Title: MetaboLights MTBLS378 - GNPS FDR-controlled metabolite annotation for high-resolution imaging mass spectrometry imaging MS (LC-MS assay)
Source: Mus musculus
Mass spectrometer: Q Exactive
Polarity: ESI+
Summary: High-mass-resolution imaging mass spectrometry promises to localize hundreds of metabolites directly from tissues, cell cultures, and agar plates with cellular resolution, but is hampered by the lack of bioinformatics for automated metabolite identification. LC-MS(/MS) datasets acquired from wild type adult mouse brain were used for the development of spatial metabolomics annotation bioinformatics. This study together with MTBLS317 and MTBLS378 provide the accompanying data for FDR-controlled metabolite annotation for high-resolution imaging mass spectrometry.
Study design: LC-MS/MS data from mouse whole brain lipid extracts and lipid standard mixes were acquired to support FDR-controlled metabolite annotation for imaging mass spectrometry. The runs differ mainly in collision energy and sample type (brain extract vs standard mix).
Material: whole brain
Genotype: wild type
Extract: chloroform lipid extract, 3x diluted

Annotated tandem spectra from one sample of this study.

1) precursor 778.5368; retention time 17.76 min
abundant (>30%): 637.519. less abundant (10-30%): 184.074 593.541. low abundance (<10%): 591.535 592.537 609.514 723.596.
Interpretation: Ion formula C44H77NO8P+; adduct and structure open. Likely class: Glycerophospholipids. Estimated probability 1.00.
Fragment ions: m/z 637.519 C42H69O4+; m/z 184.074 C5H15NO4P+

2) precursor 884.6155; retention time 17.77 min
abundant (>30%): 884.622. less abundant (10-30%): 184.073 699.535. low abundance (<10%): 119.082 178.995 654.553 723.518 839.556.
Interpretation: phosphatidylcholine; PC 44:9; C52H86NO8P; [M+H]+.
Fragment ions: m/z 884.622 C52H87NO8P+ (precursor); m/z 839.556 C50H80O8P+ loss of C2H7N; m/z 184.073 C5H15NO4P+

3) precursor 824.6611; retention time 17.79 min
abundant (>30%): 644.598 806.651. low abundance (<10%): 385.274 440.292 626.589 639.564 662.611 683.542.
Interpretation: Ion C48H90NO9+, likely [M+H]+ of C48H89NO9; structure open. Estimated probability 0.96.
Fragment ions: m/z 806.651 C48H88NO8+ loss of H2O; m/z 662.611 C42H80NO4+; m/z 644.598 C42H78NO3+; m/z 626.589 C42H76NO2+

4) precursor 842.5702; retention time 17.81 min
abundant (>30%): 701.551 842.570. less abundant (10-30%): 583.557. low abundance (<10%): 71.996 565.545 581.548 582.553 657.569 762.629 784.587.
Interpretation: Level 3: PE 44:9 | C49H80NO8P | [M+H]+. Sum composition; the individual chains are not resolved.
Fragment ions: m/z 842.570 C49H81NO8P+ (precursor); m/z 701.551 C47H73O4+

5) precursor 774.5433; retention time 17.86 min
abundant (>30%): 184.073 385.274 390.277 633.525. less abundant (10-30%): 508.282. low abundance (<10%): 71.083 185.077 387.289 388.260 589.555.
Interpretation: Ion formula C45H77NO7P+; adduct and structure open. Estimated probability 1.00.
Fragment ions: m/z 633.525 C43H69O3+; m/z 589.555 C39H73O3+; m/z 508.282 C27H43NO6P+; m/z 388.260 C20H39NO4P+; m/z 184.073 C5H15NO4P+

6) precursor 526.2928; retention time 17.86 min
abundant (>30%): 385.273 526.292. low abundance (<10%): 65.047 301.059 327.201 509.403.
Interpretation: Lipid: LPE 22:6 (C27H44NO7P, [M+H]+). Double-bond position and branching are not determined.
Fragment ions: m/z 526.292 C27H45NO7P+ (precursor); m/z 385.273 C25H37O3+

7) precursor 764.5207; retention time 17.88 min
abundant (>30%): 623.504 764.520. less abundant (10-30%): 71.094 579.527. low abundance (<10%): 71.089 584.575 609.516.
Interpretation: [M+H]+ of PE 38:6, C43H74NO8P (rule-based lipid annotation).
Fragment ions: m/z 764.520 C43H75NO8P+ (precursor); m/z 623.504 C41H67O4+; m/z 584.575 C40H74NO+

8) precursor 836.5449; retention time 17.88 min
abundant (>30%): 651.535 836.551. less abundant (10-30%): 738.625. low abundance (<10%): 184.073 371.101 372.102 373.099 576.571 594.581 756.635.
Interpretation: Level 3: PS 40:6 | C46H78NO10P | [M+H]+.

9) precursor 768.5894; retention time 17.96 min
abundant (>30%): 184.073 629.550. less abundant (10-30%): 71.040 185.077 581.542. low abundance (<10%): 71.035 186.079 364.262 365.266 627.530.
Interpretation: Lipid: PC O-36:4 (C44H82NO7P, [M+H]+). Only the total of carbons and double bonds is known.
Fragment ions: m/z 629.550 C41H73O4+; m/z 365.266 C22H37O4+; m/z 184.073 C5H15NO4P+

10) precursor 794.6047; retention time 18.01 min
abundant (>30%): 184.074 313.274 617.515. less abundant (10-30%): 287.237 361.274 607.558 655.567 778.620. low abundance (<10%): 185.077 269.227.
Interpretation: Lipid: PC O-38:5 (C46H84NO7P, [M+H]+).
Fragment ions: m/z 655.567 C43H75O4+; m/z 361.274 C23H37O3+; m/z 313.274 C19H37O3+; m/z 287.237 C20H31O+; m/z 269.227 C20H29+; m/z 184.074 C5H15NO4P+

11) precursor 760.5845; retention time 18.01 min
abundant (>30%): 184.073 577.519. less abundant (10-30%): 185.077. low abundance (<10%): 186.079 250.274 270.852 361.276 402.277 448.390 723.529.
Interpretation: [M+H]+ of PC 34:1, C42H82NO8P (rule-based lipid annotation).
Fragment ions: m/z 577.519 C37H69O4+; m/z 184.073 C5H15NO4P+

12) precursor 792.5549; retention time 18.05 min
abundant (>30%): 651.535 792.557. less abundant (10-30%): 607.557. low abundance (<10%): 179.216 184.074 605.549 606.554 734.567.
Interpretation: phosphatidylethanolamine; PE 40:6; C45H78NO8P; [M+H]+. Sum composition; the individual chains are not resolved.
Fragment ions: m/z 792.557 C45H79NO8P+ (precursor); m/z 651.535 C43H71O4+

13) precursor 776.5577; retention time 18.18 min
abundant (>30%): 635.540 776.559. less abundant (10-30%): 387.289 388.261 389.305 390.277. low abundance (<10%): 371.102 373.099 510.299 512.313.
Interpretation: Ion C45H79NO7P+, likely [M+H]+ of C45H78NO7P; structure open. Estimated probability 0.97.
Fragment ions: m/z 776.559 C45H79NO7P+ (precursor); m/z 635.540 C43H71O3+; m/z 512.313 C27H47NO6P+; m/z 510.299 C27H45NO6P+; m/z 389.305 C25H41O3+; m/z 387.289 C25H39O3+

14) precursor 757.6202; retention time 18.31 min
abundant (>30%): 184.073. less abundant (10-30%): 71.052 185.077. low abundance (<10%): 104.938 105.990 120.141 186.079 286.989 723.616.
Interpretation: Level 3: SM 38:2;O2 | C43H85N2O6P | [M+H]+.
Fragment ions: m/z 184.073 C5H15NO4P+

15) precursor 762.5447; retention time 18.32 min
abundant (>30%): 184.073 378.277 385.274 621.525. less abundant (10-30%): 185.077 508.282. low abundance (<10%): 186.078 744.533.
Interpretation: Ion formula C44H77NO7P+; adduct and structure open. Estimated probability 1.00.
Fragment ions: m/z 621.525 C42H69O3+; m/z 508.282 C27H43NO6P+; m/z 184.073 C5H15NO4P+

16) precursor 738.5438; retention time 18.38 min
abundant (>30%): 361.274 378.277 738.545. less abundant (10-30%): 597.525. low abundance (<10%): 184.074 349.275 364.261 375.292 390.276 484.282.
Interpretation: Ion C42H77NO7P+, likely [M+H]+ of C42H76NO7P; structure open. Estimated probability 0.98.
Fragment ions: m/z 738.545 C42H77NO7P+ (precursor); m/z 597.525 C40H69O3+; m/z 484.282 C25H43NO6P+; m/z 361.274 C23H37O3+

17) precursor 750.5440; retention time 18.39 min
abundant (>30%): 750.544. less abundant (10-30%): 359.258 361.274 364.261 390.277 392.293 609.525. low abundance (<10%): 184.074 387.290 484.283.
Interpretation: Ion formula C43H77NO7P+; adduct and structure open. Likely class: Glycerophospholipids. Estimated probability 1.00.
Fragment ions: m/z 750.544 C43H77NO7P+ (precursor); m/z 609.525 C41H69O3+; m/z 484.283 C25H43NO6P+; m/z 387.290 C25H39O3+; m/z 361.274 C23H37O3+; m/z 359.258 C23H35O3+; m/z 184.074 C5H15NO4P+

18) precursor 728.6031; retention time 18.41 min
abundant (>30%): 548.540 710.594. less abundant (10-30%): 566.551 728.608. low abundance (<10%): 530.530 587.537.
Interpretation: Ion formula C42H82NO8+; adduct and structure open. Estimated probability 1.00.
Fragment ions: m/z 728.608 C42H82NO8+ (precursor); m/z 710.594 C42H80NO7+ loss of H2O; m/z 566.551 C36H72NO3+; m/z 548.540 C36H70NO2+; m/z 530.530 C36H68NO+

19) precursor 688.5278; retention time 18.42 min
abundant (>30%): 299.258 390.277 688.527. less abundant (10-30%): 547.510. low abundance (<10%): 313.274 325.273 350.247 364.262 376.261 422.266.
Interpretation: Ion C38H75NO7P+, likely [M+H]+ of C38H74NO7P; structure open. Estimated probability 0.95.
Fragment ions: m/z 688.527 C38H75NO7P+ (precursor); m/z 547.510 C36H67O3+; m/z 422.266 C20H41NO6P+; m/z 390.277 C20H41NO4P+; m/z 325.273 C20H37O3+; m/z 313.274 C19H37O3+; m/z 299.258 C18H35O3+

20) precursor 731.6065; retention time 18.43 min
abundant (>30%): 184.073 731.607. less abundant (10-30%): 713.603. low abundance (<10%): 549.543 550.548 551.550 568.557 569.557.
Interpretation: sphingomyelin; SM 36:1;O2; C41H83N2O6P; [M+H]+.
Fragment ions: m/z 731.607 C41H84N2O6P+ (precursor); m/z 713.603 C41H82N2O5P+ loss of H2O; m/z 551.550 C35H71N2O2+; m/z 184.073 C5H15NO4P+

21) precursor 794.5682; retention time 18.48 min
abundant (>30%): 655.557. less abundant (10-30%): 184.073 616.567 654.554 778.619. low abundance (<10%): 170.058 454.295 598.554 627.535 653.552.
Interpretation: Ion formula C45H81NO8P+; adduct and structure open. Estimated probability 0.95.
Fragment ions: m/z 654.554 C39H77NO4P+; m/z 653.552 C43H73O4+; m/z 627.535 C41H71O4+; m/z 616.567 C40H74NO3+; m/z 454.295 C21H45NO7P+; m/z 184.073 C5H15NO4P+

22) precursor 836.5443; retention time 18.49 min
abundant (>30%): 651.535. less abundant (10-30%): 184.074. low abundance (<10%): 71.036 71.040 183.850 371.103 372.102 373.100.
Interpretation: phosphatidylserine; PS 40:6; C46H78NO10P; [M+H]+.

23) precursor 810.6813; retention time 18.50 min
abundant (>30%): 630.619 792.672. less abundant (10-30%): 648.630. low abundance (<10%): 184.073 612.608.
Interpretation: Ion C48H92NO8+, likely [M+H]+ of C48H91NO8; structure open. Estimated probability 0.98.
Fragment ions: m/z 792.672 C48H90NO7+ loss of H2O; m/z 648.630 C42H82NO3+; m/z 630.619 C42H80NO2+; m/z 612.608 C42H78NO+

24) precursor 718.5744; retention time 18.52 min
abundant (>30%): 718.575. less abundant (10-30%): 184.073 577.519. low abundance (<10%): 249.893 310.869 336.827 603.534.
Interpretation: [M+H]+ of PC O-32:1, C40H80NO7P (rule-based lipid annotation).
Fragment ions: m/z 718.575 C40H81NO7P+ (precursor); m/z 603.534 C39H71O4+; m/z 577.519 C37H69O4+; m/z 184.073 C5H15NO4P+

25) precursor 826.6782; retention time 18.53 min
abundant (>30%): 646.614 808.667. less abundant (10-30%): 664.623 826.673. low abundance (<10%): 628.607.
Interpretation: Ion C48H92NO9+, likely [M+H]+ of C48H91NO9; structure open. Estimated probability 0.96.
Fragment ions: m/z 826.673 C48H92NO9+ (precursor); m/z 808.667 C48H90NO8+ loss of H2O; m/z 664.623 C42H82NO4+; m/z 646.614 C42H80NO3+

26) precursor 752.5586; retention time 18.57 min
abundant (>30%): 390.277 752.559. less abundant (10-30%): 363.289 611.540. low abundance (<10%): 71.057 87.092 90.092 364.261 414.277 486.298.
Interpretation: Ion C43H79NO7P+, likely [M+H]+ of C43H78NO7P; structure open. Likely class: Glycerophospholipids. Estimated probability 0.96.
Fragment ions: m/z 752.559 C43H79NO7P+ (precursor); m/z 611.540 C41H71O3+; m/z 486.298 C25H45NO6P+; m/z 363.289 C23H39O3+; m/z 90.092 C4H12NO+

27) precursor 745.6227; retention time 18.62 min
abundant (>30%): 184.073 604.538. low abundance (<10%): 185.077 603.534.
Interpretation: Ion C42H86N2O6P+, likely [M+H]+ of C42H85N2O6P; structure open. Estimated probability 0.94.
Fragment ions: m/z 184.073 C5H15NO4P+

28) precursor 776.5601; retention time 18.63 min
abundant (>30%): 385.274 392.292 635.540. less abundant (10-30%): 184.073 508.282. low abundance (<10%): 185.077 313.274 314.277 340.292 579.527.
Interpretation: Ion formula C45H79NO7P+; adduct and structure open. Estimated probability 1.00.
Fragment ions: m/z 635.540 C43H71O3+; m/z 508.282 C27H43NO6P+; m/z 313.274 C19H37O3+; m/z 184.073 C5H15NO4P+

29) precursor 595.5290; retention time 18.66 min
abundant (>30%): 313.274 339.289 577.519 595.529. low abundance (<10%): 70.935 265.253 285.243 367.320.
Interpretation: Best ion formula, uncertain: C37H71O5+.
Fragment ions: m/z 595.529 C37H71O5+ (precursor); m/z 577.519 C37H69O4+ loss of H2O; m/z 367.320 C23H43O3+; m/z 339.289 C21H39O3+; m/z 313.274 C19H37O3+; m/z 285.243 C17H33O3+

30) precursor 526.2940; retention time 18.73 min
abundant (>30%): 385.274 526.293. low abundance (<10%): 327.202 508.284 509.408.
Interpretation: Ion formula C27H45NO7P+; adduct and structure open. Estimated probability 0.96.
Fragment ions: m/z 526.293 C27H45NO7P+ (precursor); m/z 385.274 C25H37O3+
